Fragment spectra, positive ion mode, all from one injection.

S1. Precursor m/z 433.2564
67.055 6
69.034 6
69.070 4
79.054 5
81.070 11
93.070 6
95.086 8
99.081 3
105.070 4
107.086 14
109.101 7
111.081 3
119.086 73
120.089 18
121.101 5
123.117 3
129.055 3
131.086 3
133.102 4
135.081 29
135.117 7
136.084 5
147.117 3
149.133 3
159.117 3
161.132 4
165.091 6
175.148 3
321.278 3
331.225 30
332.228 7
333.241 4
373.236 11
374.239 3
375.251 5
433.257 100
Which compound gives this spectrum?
C23H38NaO6+; most likely C23H38O6 as [M+Na]+. No structure assigned. Estimated probability 0.90. Observed at 285 s.
Peak assignments: 433.257: C23H38NaO6+ (precursor) | 375.251: C21H36NaO4+ (loss of C2H2O2) | 373.236: C21H34NaO4+ (loss of C2H4O2) | 333.241: C19H34NaO3+ | 331.225: C19H32NaO3+ | 321.278: C21H37O2+ | 175.148: C13H19+ | 165.091: C10H13O2+ | 161.132: C12H17+ | 159.117: C12H15+ | 149.133: C11H17+ | 147.117: C11H15+ | 135.117: C10H15+ | 135.081: C9H11O+ | 133.102: C10H13+ | 131.086: C10H11+ | 129.055: C6H9O3+ | 123.117: C9H15+ | 121.101: C9H13+ | 119.086: C9H11+ | 109.101: C8H13+ | 107.086: C8H11+ | 105.070: C8H9+ | 99.081: C6H11O+ | 95.086: C7H11+ | 93.070: C7H9+ | 81.070: C6H9+ | 79.054: C6H7+ | 69.070: C5H9+ | 69.034: C4H5O+ | 67.055: C5H7+

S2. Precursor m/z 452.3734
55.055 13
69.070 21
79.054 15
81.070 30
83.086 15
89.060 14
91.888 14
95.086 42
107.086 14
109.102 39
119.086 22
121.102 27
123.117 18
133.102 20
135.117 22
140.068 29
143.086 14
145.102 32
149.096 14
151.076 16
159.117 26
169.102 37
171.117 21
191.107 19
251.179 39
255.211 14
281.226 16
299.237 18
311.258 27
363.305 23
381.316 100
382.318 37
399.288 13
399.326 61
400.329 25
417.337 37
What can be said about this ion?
C27H50NO4+; most likely C27H46O4 as [M+NH4]+. No structure assigned. Class: Steroids and steroid derivatives. Estimated probability 0.94. Observed at 291 s.
Peak assignments: 417.337: C27H45O3+ (loss of H2O + NH3) | 399.326: C27H43O2+ (loss of 2 H2O + NH3) | 381.316: C27H41O+ (loss of H9NO3) | 363.305: C27H39+ (loss of H11NO4) | 311.258: C19H35O3+ | 191.107: C12H15O2+ | 171.117: C13H15+ | 169.102: C13H13+ | 159.117: C12H15+ | 151.076: C9H11O2+ | 149.096: C10H13O+ | 145.102: C11H13+ | 143.086: C11H11+ | 135.117: C10H15+ | 133.102: C10H13+ | 123.117: C9H15+ | 121.102: C9H13+ | 119.086: C9H11+ | 109.102: C8H13+ | 107.086: C8H11+ | 95.086: C7H11+ | 83.086: C6H11+ | 81.070: C6H9+ | 79.054: C6H7+ | 69.070: C5H9+ | 55.055: C4H7+

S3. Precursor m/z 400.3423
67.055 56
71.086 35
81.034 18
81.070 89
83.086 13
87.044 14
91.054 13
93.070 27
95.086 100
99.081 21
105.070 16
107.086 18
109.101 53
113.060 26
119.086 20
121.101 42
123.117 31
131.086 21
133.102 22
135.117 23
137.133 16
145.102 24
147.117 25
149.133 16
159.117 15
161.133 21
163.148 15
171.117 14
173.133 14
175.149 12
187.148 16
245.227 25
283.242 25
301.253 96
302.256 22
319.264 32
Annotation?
Composition C23H46NO4+; not identified further. Estimated probability 0.98. Observed at 299 s.
Peak assignments: 319.264: C21H35O2+ (loss of C2H11NO2) | 301.253: C21H33O+ (loss of C2H13NO3) | 283.242: C21H31+ | 187.148: C14H19+ | 175.149: C13H19+ | 173.133: C13H17+ | 171.117: C13H15+ | 163.148: C12H19+ | 161.133: C12H17+ | 159.117: C12H15+ | 149.133: C11H17+ | 147.117: C11H15+ | 145.102: C11H13+ | 137.133: C10H17+ | 135.117: C10H15+ | 133.102: C10H13+ | 131.086: C10H11+ | 123.117: C9H15+ | 121.101: C9H13+ | 119.086: C9H11+ | 113.060: C6H9O2+ | 109.101: C8H13+ | 107.086: C8H11+ | 105.070: C8H9+ | 99.081: C6H11O+ | 95.086: C7H11+ | 93.070: C7H9+ | 91.054: C7H7+ | 87.044: C4H7O2+ | 83.086: C6H11+ | 81.070: C6H9+ | 81.034: C5H5O+ | 71.086: C5H11+ | 67.055: C5H7+

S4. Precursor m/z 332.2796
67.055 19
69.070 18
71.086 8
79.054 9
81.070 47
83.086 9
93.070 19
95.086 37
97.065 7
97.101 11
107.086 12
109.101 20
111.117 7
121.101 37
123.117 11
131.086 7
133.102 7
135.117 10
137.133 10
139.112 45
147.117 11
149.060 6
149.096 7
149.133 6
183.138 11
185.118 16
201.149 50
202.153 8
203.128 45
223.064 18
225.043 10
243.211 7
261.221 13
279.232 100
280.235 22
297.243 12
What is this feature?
C18H38NO4+; most likely C18H34O4 as [M+NH4]+. No structure assigned. Estimated probability 0.94. Observed at 304 s.
Ranked candidates for C18H34O4 [M+NH4]+: CCCCCCC(O)CC(=O)CCCCCCCCC(=O)O (in silico) 5% | 8-hydroxy-8-(3-octyloxiran-2-yl)octanoic acid, CCCCCCCCC1OC1C(O)CCCCCCC(=O)O 3% | other 92%
Peak assignments: 297.243: C18H33O3+ (loss of H2O + NH3) | 279.232: C18H31O2+ (loss of 2 H2O + NH3) | 261.221: C18H29O+ (loss of H9NO3) | 243.211: C18H27+ (loss of H11NO4) | 203.128: C10H19O4+ | 201.149: C11H21O3+ | 149.133: C11H17+ | 149.096: C10H13O+ | 147.117: C11H15+ | 139.112: C9H15O+ | 137.133: C10H17+ | 135.117: C10H15+ | 133.102: C10H13+ | 131.086: C10H11+ | 123.117: C9H15+ | 121.101: C9H13+ | 111.117: C8H15+ | 109.101: C8H13+ | 107.086: C8H11+ | 97.101: C7H13+ | 97.065: C6H9O+ | 95.086: C7H11+ | 93.070: C7H9+ | 83.086: C6H11+ | 81.070: C6H9+ | 79.054: C6H7+ | 71.086: C5H11+ | 69.070: C5H9+ | 67.055: C5H7+

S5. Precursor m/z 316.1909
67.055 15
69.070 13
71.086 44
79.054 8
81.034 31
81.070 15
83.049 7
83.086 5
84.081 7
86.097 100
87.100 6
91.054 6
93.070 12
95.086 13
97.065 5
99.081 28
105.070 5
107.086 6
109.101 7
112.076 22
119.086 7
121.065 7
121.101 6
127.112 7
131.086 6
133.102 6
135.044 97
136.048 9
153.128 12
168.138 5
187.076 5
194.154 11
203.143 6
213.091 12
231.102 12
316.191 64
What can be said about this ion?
Composition C19H26NO3+; not identified further. Class: Benzodioxoles. Estimated probability 1.00. Observed at 306 s.
Peak assignments: 316.191: C19H26NO3+ (precursor) | 231.102: C14H15O3+ (loss of C5H11N) | 213.091: C14H13O2+ | 203.143: C14H19O+ | 194.154: C12H20NO+ | 187.076: C12H11O2+ | 168.138: C10H18NO+ | 153.128: C10H17O+ | 135.044: C8H7O2+ | 133.102: C10H13+ | 131.086: C10H11+ | 127.112: C8H15O+ | 121.101: C9H13+ | 121.065: C8H9O+ | 119.086: C9H11+ | 112.076: C6H10NO+ | 109.101: C8H13+ | 107.086: C8H11+ | 105.070: C8H9+ | 99.081: C6H11O+ | 97.065: C6H9O+ | 95.086: C7H11+ | 93.070: C7H9+ | 91.054: C7H7+ | 86.097: C5H12N+ | 84.081: C5H10N+ | 83.086: C6H11+ | 83.049: C5H7O+ | 81.070: C6H9+ | 81.034: C5H5O+ | 79.054: C6H7+ | 71.086: C5H11+ | 69.070: C5H9+ | 67.055: C5H7+

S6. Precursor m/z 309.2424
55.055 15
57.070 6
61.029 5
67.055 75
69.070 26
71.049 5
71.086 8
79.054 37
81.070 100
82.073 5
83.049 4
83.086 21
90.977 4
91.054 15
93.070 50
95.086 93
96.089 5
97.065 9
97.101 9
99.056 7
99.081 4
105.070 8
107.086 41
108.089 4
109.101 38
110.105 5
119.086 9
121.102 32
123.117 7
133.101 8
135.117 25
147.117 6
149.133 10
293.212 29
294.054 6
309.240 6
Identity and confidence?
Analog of Avocadyne Acetate (C#CCCCCCCCCCCCC(O)CC(O)COC(C)=O); mass difference -18.0106, -H2O. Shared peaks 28, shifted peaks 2. That gives C19H33O3+. Probably water lost: an anhydro form, or an in-source dehydration ion of the same compound; the site is not known. Treat the relationship as a lead only. Observed at 311 s.
Peak assignments: 309.240: C19H33O3+ (precursor) | 149.133: C11H17+ | 147.117: C11H15+ | 135.117: C10H15+ | 133.101: C10H13+ | 123.117: C9H15+ | 121.102: C9H13+ | 119.086: C9H11+ | 109.101: C8H13+ | 107.086: C8H11+ | 105.070: C8H9+ | 97.101: C7H13+ | 97.065: C6H9O+ | 95.086: C7H11+ | 93.070: C7H9+ | 91.054: C7H7+ | 83.086: C6H11+ | 81.070: C6H9+ | 79.054: C6H7+ | 71.049: C4H7O+ | 69.070: C5H9+ | 67.055: C5H7+ | 57.070: C4H9+ | 55.055: C4H7+

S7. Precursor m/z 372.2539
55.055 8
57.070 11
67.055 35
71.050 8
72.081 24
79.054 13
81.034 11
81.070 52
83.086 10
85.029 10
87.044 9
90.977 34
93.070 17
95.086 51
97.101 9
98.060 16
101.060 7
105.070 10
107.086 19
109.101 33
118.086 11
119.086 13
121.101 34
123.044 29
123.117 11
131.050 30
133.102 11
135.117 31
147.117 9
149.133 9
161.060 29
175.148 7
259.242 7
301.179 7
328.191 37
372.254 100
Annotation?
Formula only (level 4): C23H33NO3, [M+H]+. Observed at 313 s.
Peak assignments: 372.254: C23H34NO3+ (precursor) | 328.191: C20H26NO3+ (loss of C3H8) | 259.242: C19H31+ | 175.148: C13H19+ | 161.060: C10H9O2+ | 149.133: C11H17+ | 147.117: C11H15+ | 135.117: C10H15+ | 133.102: C10H13+ | 131.050: C9H7O+ | 123.117: C9H15+ | 123.044: C7H7O2+ | 121.101: C9H13+ | 119.086: C9H11+ | 118.086: C5H12NO2+ | 109.101: C8H13+ | 107.086: C8H11+ | 105.070: C8H9+ | 101.060: C5H9O2+ | 98.060: C5H8NO+ | 97.101: C7H13+ | 95.086: C7H11+ | 93.070: C7H9+ | 87.044: C4H7O2+ | 85.029: C4H5O2+ | 83.086: C6H11+ | 81.070: C6H9+ | 81.034: C5H5O+ | 79.054: C6H7+ | 72.081: C4H10N+ | 71.050: C4H7O+ | 67.055: C5H7+ | 57.070: C4H9+ | 55.055: C4H7+

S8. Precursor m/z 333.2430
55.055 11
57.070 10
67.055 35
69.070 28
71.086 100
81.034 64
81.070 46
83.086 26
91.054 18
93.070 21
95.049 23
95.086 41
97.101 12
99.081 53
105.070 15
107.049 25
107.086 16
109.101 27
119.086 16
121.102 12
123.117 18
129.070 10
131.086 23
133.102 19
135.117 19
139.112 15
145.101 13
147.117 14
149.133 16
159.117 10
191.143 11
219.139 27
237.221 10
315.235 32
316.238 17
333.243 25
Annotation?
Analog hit: FA 20:4 | [M+H]+ | delta +27.9949 | +CO. (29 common, 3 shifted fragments) So [M+H]+ of C21H32O3. Treat the relationship as a lead only. Observed at 314 s.
Peak assignments: 333.243: C21H33O3+ (precursor) | 191.143: C13H19O+ | 149.133: C11H17+ | 147.117: C11H15+ | 145.101: C11H13+ | 135.117: C10H15+ | 133.102: C10H13+ | 131.086: C10H11+ | 123.117: C9H15+ | 121.102: C9H13+ | 119.086: C9H11+ | 109.101: C8H13+ | 107.086: C8H11+ | 107.049: C7H7O+ | 105.070: C8H9+ | 99.081: C6H11O+ | 97.101: C7H13+ | 95.086: C7H11+ | 95.049: C6H7O+ | 93.070: C7H9+ | 91.054: C7H7+ | 83.086: C6H11+ | 81.070: C6H9+ | 71.086: C5H11+ | 69.070: C5H9+ | 67.055: C5H7+ | 57.070: C4H9+ | 55.055: C4H7+

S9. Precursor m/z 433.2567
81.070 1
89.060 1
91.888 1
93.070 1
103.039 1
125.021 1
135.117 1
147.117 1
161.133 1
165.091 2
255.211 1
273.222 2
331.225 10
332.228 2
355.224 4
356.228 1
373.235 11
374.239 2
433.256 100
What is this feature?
C23H38NaO6+; most likely C23H38O6 as [M+Na]+. No structure assigned. Estimated probability 0.98. Observed at 316 s.
Peak assignments: 433.256: C23H38NaO6+ (precursor) | 373.235: C21H34NaO4+ (loss of C2H4O2) | 355.224: C21H32NaO3+ (loss of C2H6O3) | 331.225: C19H32NaO3+ | 273.222: C19H29O+ | 255.211: C19H27+ | 165.091: C10H13O2+ | 161.133: C12H17+ | 147.117: C11H15+ | 135.117: C10H15+ | 125.021: C4H6NaO3+ | 103.039: C4H7O3+ | 93.070: C7H9+ | 81.070: C6H9+

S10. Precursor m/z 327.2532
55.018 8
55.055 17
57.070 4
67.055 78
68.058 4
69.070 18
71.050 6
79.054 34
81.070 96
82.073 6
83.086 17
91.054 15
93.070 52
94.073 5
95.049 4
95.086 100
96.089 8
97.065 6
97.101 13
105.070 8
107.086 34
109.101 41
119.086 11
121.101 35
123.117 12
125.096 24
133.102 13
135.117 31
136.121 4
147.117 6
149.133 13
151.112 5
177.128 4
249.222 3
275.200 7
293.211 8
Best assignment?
C19H35O4+; most likely C19H34O4 as [M+H]+. No structure assigned. Class: Fatty Acyls. Estimated probability 0.81. Observed at 318 s.
Peak assignments: 293.211: C18H29O3+ (loss of CH6O) | 275.200: C18H27O2+ (loss of CH8O2) | 151.112: C10H15O+ | 149.133: C11H17+ | 147.117: C11H15+ | 135.117: C10H15+ | 133.102: C10H13+ | 125.096: C8H13O+ | 123.117: C9H15+ | 121.101: C9H13+ | 119.086: C9H11+ | 109.101: C8H13+ | 107.086: C8H11+ | 105.070: C8H9+ | 97.101: C7H13+ | 97.065: C6H9O+ | 95.086: C7H11+ | 93.070: C7H9+ | 91.054: C7H7+ | 83.086: C6H11+ | 81.070: C6H9+ | 79.054: C6H7+ | 71.050: C4H7O+ | 69.070: C5H9+ | 67.055: C5H7+ | 55.055: C4H7+ | 55.018: C3H3O+

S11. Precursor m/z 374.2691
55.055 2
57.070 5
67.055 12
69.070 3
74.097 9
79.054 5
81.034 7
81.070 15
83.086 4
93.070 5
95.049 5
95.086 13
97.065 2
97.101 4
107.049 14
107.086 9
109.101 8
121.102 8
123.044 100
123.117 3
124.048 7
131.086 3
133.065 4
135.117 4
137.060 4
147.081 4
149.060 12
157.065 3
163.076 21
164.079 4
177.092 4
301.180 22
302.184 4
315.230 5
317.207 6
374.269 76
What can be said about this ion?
Composition C23H36NO3+; not identified further. Class: Phenols. Estimated probability 1.00. Observed at 320 s.
Peak assignments: 374.269: C23H36NO3+ (precursor) | 301.180: C19H25O3+ (loss of C4H11N) | 163.076: C10H11O2+ | 149.060: C9H9O2+ | 135.117: C10H15+ | 123.044: C7H7O2+ | 121.102: C9H13+ | 109.101: C8H13+ | 107.086: C8H11+ | 107.049: C7H7O+ | 95.086: C7H11+ | 95.049: C6H7O+ | 93.070: C7H9+ | 81.070: C6H9+ | 81.034: C5H5O+ | 79.054: C6H7+ | 74.097: C4H12N+ | 67.055: C5H7+ | 57.070: C4H9+

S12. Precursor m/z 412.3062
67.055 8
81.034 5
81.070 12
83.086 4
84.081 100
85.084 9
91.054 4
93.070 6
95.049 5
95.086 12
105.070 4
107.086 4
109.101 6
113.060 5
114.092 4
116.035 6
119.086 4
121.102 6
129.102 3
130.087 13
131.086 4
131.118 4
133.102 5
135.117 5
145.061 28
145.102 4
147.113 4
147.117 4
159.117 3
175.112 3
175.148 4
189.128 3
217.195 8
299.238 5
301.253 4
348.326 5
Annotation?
Composition C23H42NO5+; not identified further. Estimated probability 0.95. Observed at 322 s.
Peak assignments: 301.253: C21H33O+ | 299.238: C21H31O+ | 217.195: C16H25+ | 145.102: C11H13+ | 135.117: C10H15+ | 133.102: C10H13+ | 121.102: C9H13+ | 113.060: C6H9O2+ | 109.101: C8H13+ | 105.070: C8H9+ | 95.086: C7H11+ | 95.049: C6H7O+ | 93.070: C7H9+ | 81.070: C6H9+ | 81.034: C5H5O+ | 67.055: C5H7+

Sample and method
Sample origin: Homo sapiens
Instrument: Q Exactive
This injection: extract: methanol-water (1:1); material: feces; material form: lyophilized; method: Q Exactive, C18 reverse phase, positive mode; treatment: omnivore diet
Dataset: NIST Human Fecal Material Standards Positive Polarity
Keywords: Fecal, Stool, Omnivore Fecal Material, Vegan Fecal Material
